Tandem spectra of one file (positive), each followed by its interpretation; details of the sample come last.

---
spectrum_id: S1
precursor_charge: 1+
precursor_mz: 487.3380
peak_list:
  - [74.0970, 5, "C4H12N+"]
  - [81.9754, 4]
  - [84.0448, 49, "C4H6NO+"]
  - [86.0969, 9, "C5H12N+"]
  - [102.0554, 100, "C4H8NO2+"]
  - [209.1903, 8, "C14H25O+"]
  - [217.8763, 36]
  - [217.9032, 13]
  - [226.2171, 16, "C14H28NO+"]
  - [254.8772, 4]
  - [303.3235, 8]
  - [328.2499, 6, "C18H34NO4+"]
Annotation: Ion C25H47N2O7+, likely [M+H]+ of C25H46N2O7; structure open. Retention 5.6 min.
Chance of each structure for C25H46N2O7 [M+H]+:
0.14 Gageotetrin A, CCC(C)CCCCCCCC(O)CC(=O)NC(CCC(=O)O)C(=O)NC(CC(C)C)C(=O)O
0.03 CCCCCCCCCCCC(O)CC(=O)NC(CCC(=O)O)C(=O)NC(C(=O)O)C(C)CC (in silico)
0.83 none of these

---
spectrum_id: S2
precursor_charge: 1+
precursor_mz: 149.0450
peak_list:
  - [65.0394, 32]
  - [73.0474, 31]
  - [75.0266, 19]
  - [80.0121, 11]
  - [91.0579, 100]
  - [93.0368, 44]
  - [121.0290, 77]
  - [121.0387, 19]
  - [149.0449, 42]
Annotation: No confident match or formula. Retention 5.6 min.

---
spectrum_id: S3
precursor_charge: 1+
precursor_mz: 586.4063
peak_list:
  - [70.0657, 10, "C4H8N+"]
  - [84.0451, 27, "C4H6NO+"]
  - [86.0970, 100, "C5H12N+"]
  - [99.9881, 4]
  - [102.0484, 7]
  - [102.0553, 53, "C4H8NO2+"]
  - [115.0868, 60, "C5H11N2O+"]
  - [116.0906, 11]
  - [212.1991, 9]
  - [245.1860, 19, "C12H25N2O3+"]
  - [286.2427, 5]
  - [314.2342, 5, "C17H32NO4+"]
  - [342.2276, 11, "C18H32NO5+"]
  - [351.2603, 5]
Annotation: Ion C30H56N3O8+, likely [M+H]+ of C30H55N3O8; structure open. Retention 5.6 min.

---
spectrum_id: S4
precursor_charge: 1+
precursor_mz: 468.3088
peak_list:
  - [57.0707, 9, "C4H9+"]
  - [62.0607, 11, "C2H8NO+"]
  - [70.0657, 32, "C4H8N+"]
  - [74.8815, 4]
  - [84.0448, 15, "C4H6NO+"]
  - [89.8888, 4]
  - [102.0554, 31, "C4H8NO2+"]
  - [115.0868, 100]
  - [171.7952, 5]
  - [303.3212, 4]
  - [327.2891, 39, "C20H39O3+"]
Annotation: Lipid: LPE 17:0 (C22H46NO7P, [M+H]+). Retention 5.6 min.

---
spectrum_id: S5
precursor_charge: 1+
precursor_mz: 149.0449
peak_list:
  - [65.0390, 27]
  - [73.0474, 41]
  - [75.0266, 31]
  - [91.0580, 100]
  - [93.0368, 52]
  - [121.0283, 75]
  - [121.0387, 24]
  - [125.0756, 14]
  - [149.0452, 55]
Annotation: Unassigned. Retention 5.7 min.

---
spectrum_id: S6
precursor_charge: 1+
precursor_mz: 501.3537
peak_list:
  - [84.0449, 54, "C4H6NO+"]
  - [86.0970, 11, "C5H12N+"]
  - [102.0553, 100, "C4H8NO2+"]
  - [132.1019, 7, "C6H14NO2+"]
  - [205.1953, 3]
  - [223.2062, 3]
  - [240.2320, 20, "C15H30NO+"]
  - [342.2636, 7, "C19H36NO4+"]
  - [370.2584, 3]
Annotation: Ion C26H49N2O7+, likely [M+H]+ of C26H48N2O7; structure open. Retention 5.7 min.

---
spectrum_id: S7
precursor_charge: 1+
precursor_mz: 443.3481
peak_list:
  - [70.0657, 100, "C4H8N+"]
  - [112.0767, 4, "C6H10NO+"]
  - [114.0548, 7, "C5H8NO2+"]
  - [115.0869, 50, "C5H11N2O+"]
  - [116.0705, 10, "C5H10NO2+"]
  - [139.0873, 6, "C7H11N2O+"]
  - [157.0973, 18, "C7H13N2O2+"]
  - [158.0812, 11, "C7H12NO3+"]
  - [159.0765, 7, "C6H11N2O3+"]
  - [175.1074, 12, "C7H15N2O3+"]
  - [218.1669, 3]
  - [383.3260, 6]
  - [425.3358, 6]
Annotation: Ion C24H47N2O5+, likely [M+H]+ of C24H46N2O5; structure open. Retention 5.7 min.

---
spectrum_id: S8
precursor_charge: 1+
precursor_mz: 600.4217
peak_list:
  - [84.0447, 21, "C4H6NO+"]
  - [86.0970, 100, "C5H12N+"]
  - [102.0554, 48, "C4H8NO2+"]
  - [219.0605, 45]
  - [245.1863, 29, "C12H25N2O3+"]
  - [328.2474, 7]
  - [343.9902, 6]
  - [369.2762, 5, "C20H37N2O4+"]
Annotation: Ion C31H58N3O8+, likely [M+H]+ of C31H57N3O8; structure open. Retention 5.7 min.

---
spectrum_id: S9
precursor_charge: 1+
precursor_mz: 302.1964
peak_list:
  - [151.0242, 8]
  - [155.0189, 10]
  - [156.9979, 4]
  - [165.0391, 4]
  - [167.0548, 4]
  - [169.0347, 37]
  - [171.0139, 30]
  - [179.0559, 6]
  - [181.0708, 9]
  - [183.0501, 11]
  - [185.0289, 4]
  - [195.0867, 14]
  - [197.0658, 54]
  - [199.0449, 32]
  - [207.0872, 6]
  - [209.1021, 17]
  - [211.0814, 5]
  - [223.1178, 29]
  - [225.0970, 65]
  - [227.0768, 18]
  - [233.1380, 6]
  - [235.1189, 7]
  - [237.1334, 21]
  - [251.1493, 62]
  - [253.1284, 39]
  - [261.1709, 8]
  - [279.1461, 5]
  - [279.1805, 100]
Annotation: Unknown. Retention 5.8 min.

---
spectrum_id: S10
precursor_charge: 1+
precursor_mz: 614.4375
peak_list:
  - [84.0449, 21, "C4H6NO+"]
  - [86.0969, 100, "C5H12N+"]
  - [102.0553, 38, "C4H8NO2+"]
  - [132.1018, 6, "C6H14NO2+"]
  - [240.2320, 10, "C15H30NO+"]
  - [245.1857, 24, "C12H25N2O3+"]
  - [342.2624, 5]
  - [370.2574, 6]
Annotation: Ion C32H60N3O8+, likely [M+H]+ of C32H59N3O8; structure open. Retention 5.8 min.

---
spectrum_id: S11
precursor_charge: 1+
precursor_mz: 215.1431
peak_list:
  - [55.0549, 5, "C4H7+"]
  - [57.0707, 9, "C4H9+"]
  - [74.0970, 12]
  - [131.0858, 10, "C10H11+ (C5H8O lost)"]
  - [145.1012, 28, "C11H13+ (C4H6O lost)"]
  - [155.0854, 36, "C12H11+ (C3H8O lost)"]
  - [156.0930, 9]
  - [159.0801, 15, "C11H11O+ (C4H8 lost)"]
  - [169.1005, 11, "C13H13+ (C2H6O lost)"]
  - [171.1169, 22, "C13H15+ (C2H4O lost)"]
  - [173.0962, 18, "C12H13O+ (C3H6 lost)"]
  - [182.1087, 12, "C14H14+•"]
  - [197.1325, 100, "C15H17+ (H2O lost)"]
  - [215.1431, 97, "C15H19O+ (precursor)"]
Annotation: Composition C15H19O+; not identified further. Retention 5.9 min.

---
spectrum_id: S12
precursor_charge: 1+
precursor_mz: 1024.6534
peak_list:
  - [72.0813, 17]
  - [84.0451, 16, "C4H6NO+"]
  - [86.0969, 100, "C5H12N+"]
  - [102.0552, 16, "C4H8NO2+"]
  - [130.0501, 8, "C5H8NO3+"]
  - [132.1023, 4, "C6H14NO2+"]
  - [154.1588, 4, "C10H20N+"]
  - [175.1465, 5]
  - [183.1128, 6, "C9H15N2O2+"]
  - [185.1644, 6, "C10H21N2O+"]
  - [193.1580, 10]
  - [199.1802, 24, "C11H23N2O+"]
  - [201.1231, 25, "C9H17N2O3+"]
  - [210.1854, 4]
  - [213.1603, 4, "C11H21N2O2+"]
  - [221.0709, 3]
  - [227.1744, 25]
  - [229.1172, 11, "C8H15N5O3+•"]
  - [243.1336, 3, "C11H19N2O4+"]
  - [245.1862, 6, "C12H25N2O3+"]
  - [294.2050, 4]
  - [296.1973, 3, "C15H26N3O3+"]
  - [322.1987, 10]
  - [326.2397, 4, "C12H32N5O5+"]
  - [328.1855, 15]
  - [340.2126, 20]
  - [342.2010, 9]
  - [354.2274, 6]
  - [358.2255, 5]
  - [435.2821, 8]
  - [441.2685, 12, "C16H37N6O8+"]
  - [453.2964, 6]
  - [566.3757, 3, "C25H52N5O9+"]
  - [580.3915, 3]
  - [685.4423, 8]
  - [778.5096, 4]
Annotation: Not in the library, but it fragments like Surfactin B (CC(C)CCCCCCCCC1CC(=O)NC(CCC(=O)O)C(=O)NC(CC(C)C)C(=O)NC(CC(C)C)C(=O)NC(C(C)C)C(=O)NC(CC(=O)O)C(=O)NC(CC(C)C)C(=O)NC(CC(C)C)C(=O)O1) offset by +1.9793 = +O -CH2. Likely C51H89N7O14, observed as [M+H]+. Treat the relationship as a lead only. Retention 5.9 min.

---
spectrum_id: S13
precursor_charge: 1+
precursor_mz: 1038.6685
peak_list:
  - [72.0812, 13]
  - [84.0449, 16, "C4H6NO+"]
  - [86.0969, 100, "C5H12N+"]
  - [95.0859, 4]
  - [102.0555, 18, "C4H8NO2+"]
  - [109.1009, 3]
  - [130.0495, 8, "C5H8NO3+"]
  - [132.1012, 6, "C6H14NO2+"]
  - [154.1598, 4, "C10H20N+"]
  - [170.1184, 4, "C9H16NO2+"]
  - [185.1643, 6, "C10H21N2O+"]
  - [187.1068, 3]
  - [199.1808, 25, "C11H23N2O+"]
  - [200.1640, 4, "C11H22NO2+"]
  - [201.1233, 22, "C9H17N2O3+"]
  - [207.1748, 6]
  - [213.1586, 6]
  - [218.0070, 14]
  - [218.0345, 16]
  - [227.1753, 24, "C12H23N2O2+"]
  - [229.1172, 11, "C8H15N5O3+•"]
  - [245.1855, 10, "C12H25N2O3+"]
  - [255.1690, 3]
  - [281.0284, 3]
  - [283.2010, 5]
  - [326.2332, 4, "C18H32NO4+"]
  - [328.1863, 15]
  - [336.2147, 8]
  - [342.2027, 5, "C16H28N3O5+"]
  - [354.2276, 15, "C19H32NO5+"]
  - [372.2364, 3, "C15H30N7O4+"]
  - [441.2667, 10]
  - [467.3114, 7, "C25H43N2O6+"]
  - [569.5012, 3]
  - [685.4494, 7]
Annotation: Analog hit: Surfactin B | CC(C)CCCCCCCCC1CC(=O)NC(CCC(=O)O)C(=O)NC(CC(C)C)C(=O)NC(CC(C)C)C(=O)NC(C(C)C)C(=O)NC(CC(=O)O)C(=O)NC(CC(C)C)C(=O)NC(CC(C)C)C(=O)O1 | [M+H]+ | delta +15.9949 | +O. Formula C52H91N7O14, [M+H]+. Probably an extra oxygen (hydroxylated or oxidized form); the site is not known. Treat the relationship as a lead only. Retention 5.9 min.

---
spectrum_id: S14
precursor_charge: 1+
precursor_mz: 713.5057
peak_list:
  - [84.0449, 20, "C4H6NO+"]
  - [86.0969, 100, "C5H12N+"]
  - [102.0553, 40, "C4H8NO2+"]
  - [199.1805, 31, "C11H23N2O+"]
  - [227.1754, 21, "C12H23N2O2+"]
  - [231.1700, 14, "C11H23N2O3+"]
  - [240.2319, 14, "C15H30NO+"]
  - [342.2647, 10, "C19H36NO4+"]
  - [370.2583, 40]
  - [483.3419, 4]
Annotation: Ion C37H69N4O9+, likely [M+H]+ of C37H68N4O9; structure open. Retention 5.9 min.
Chance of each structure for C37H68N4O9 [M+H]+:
0.06 Gageotetrin C, CCC(C)CC(C)CCCCC(O)CC(=O)NC(CCC(=O)O)C(=O)NC(CC(C)C)C(=O)NC(CC(C)C)C(=O)NC(CC(C)C)C(=O)O
0.04 CCC(C)CC(C)CCCCCC(O)CC(=O)NC(CCC(=O)O)C(=O)NC(CC(C)C)C(=O)NC(CC(C)C)C(=O)NC(C(=O)O)C(C)C (in silico)
0.03 CCC(C)CCCCCCCCC(O)CC(=O)NC(CCC(=O)O)C(=O)NC(CC(C)C)C(=O)NC(CC(C)C)C(=O)NC(C(=O)O)C(C)C (in silico)
0.87 none of these

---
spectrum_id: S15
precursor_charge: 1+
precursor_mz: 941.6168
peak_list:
  - [72.0814, 20, "C4H10N+"]
  - [84.0449, 22, "C4H6NO+"]
  - [86.0969, 100, "C5H12N+"]
  - [102.0553, 51, "C4H8NO2+"]
  - [130.0496, 4]
  - [132.1016, 3]
  - [185.1646, 10, "C10H21N2O+"]
  - [199.1805, 28, "C11H23N2O+"]
  - [201.1237, 3]
  - [213.1597, 5, "C11H21N2O2+"]
  - [215.1023, 5, "C9H15N2O4+"]
  - [218.9304, 5]
  - [223.2059, 4]
  - [227.1754, 35, "C12H23N2O2+"]
  - [240.2322, 26, "C15H30NO+"]
  - [247.1285, 8, "C10H19N2O5+"]
  - [258.2426, 3]
  - [326.2426, 4]
  - [328.1859, 4]
  - [342.2638, 20, "C19H36NO4+"]
  - [346.1975, 4]
  - [352.2499, 5]
  - [370.2587, 80, "C20H36NO5+"]
  - [441.2688, 6]
  - [483.3427, 36, "C26H47N2O6+"]
  - [572.3632, 6]
  - [596.4282, 5, "C32H58N3O7+"]
Annotation: Ion C47H85N6O13+, likely [M+H]+ of C47H84N6O13; structure open. Retention 5.9 min.

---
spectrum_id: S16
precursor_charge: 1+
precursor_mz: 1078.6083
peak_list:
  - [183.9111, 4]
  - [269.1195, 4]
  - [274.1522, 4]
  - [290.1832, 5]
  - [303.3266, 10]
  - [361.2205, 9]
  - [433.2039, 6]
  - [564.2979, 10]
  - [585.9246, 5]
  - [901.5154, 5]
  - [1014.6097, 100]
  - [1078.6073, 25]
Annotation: Unknown. Retention 5.9 min.

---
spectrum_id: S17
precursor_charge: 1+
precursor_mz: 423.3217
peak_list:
  - [58.0134, 6]
  - [58.0656, 6, "C3H8N+"]
  - [70.0657, 18, "C4H8N+"]
  - [73.9441, 5]
  - [89.8991, 5]
  - [98.0603, 9, "C5H8NO+"]
  - [154.1228, 100, "C9H16NO+"]
  - [181.1340, 9, "C10H17N2O+"]
  - [182.1901, 57, "C12H24N+"]
  - [183.9897, 6]
  - [189.8994, 6]
  - [303.3365, 6]
  - [349.2877, 8]
  - [363.3007, 78, "C22H39N2O2+ (C2H4O2 lost)"]
Annotation: Tentative composition C24H43N2O4+. Retention 6.1 min.

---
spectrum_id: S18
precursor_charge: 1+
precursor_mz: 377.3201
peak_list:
  - [55.0549, 6, "C4H7+"]
  - [57.0706, 9, "C4H9+"]
  - [69.0705, 57, "C5H9+"]
  - [71.0861, 4]
  - [81.0704, 11, "C6H9+"]
  - [83.0861, 13, "C6H11+"]
  - [89.0601, 4]
  - [93.0702, 10, "C7H9+"]
  - [95.0862, 8, "C7H11+"]
  - [97.1015, 5, "C7H13+"]
  - [107.0858, 10, "C8H11+"]
  - [111.1170, 3]
  - [121.1013, 8, "C9H13+"]
  - [135.1168, 5, "C10H15+"]
  - [149.1328, 14, "C11H17+"]
  - [155.0853, 3]
  - [157.1012, 97, "C12H13+"]
  - [159.1169, 66, "C12H15+"]
  - [171.1166, 14, "C13H15+"]
  - [173.1321, 5, "C13H17+"]
  - [197.1317, 8]
  - [251.1786, 5]
  - [253.1953, 7, "C19H25+"]
  - [377.3201, 100, "C28H41+ (precursor)"]
Annotation: Composition C28H41+; not identified further. Retention 6.1 min.
Chance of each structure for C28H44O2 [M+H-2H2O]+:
0.06 CC1=C(C=CC2=CCCC3(C)C2CCC3C(C)C=CC(C)C(C)C)CC(O)CC1O
0.05 CC(C)C(C)C=CC(C)C1CCC2C3=C(CCC21C)C1(C)CCC(O)CC1(O)C=C3 (in silico)
0.89 none of these

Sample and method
Organisms in the study include: Botrytis cinerea, Bacillus subtilis
Mass spectrometer: Q Exactive HF
Study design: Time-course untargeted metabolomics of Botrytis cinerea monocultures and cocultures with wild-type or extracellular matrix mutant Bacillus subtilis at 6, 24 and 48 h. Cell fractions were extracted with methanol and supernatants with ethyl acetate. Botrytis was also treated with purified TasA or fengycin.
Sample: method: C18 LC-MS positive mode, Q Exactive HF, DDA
Project: Botrytis-Bacillus - Interaction
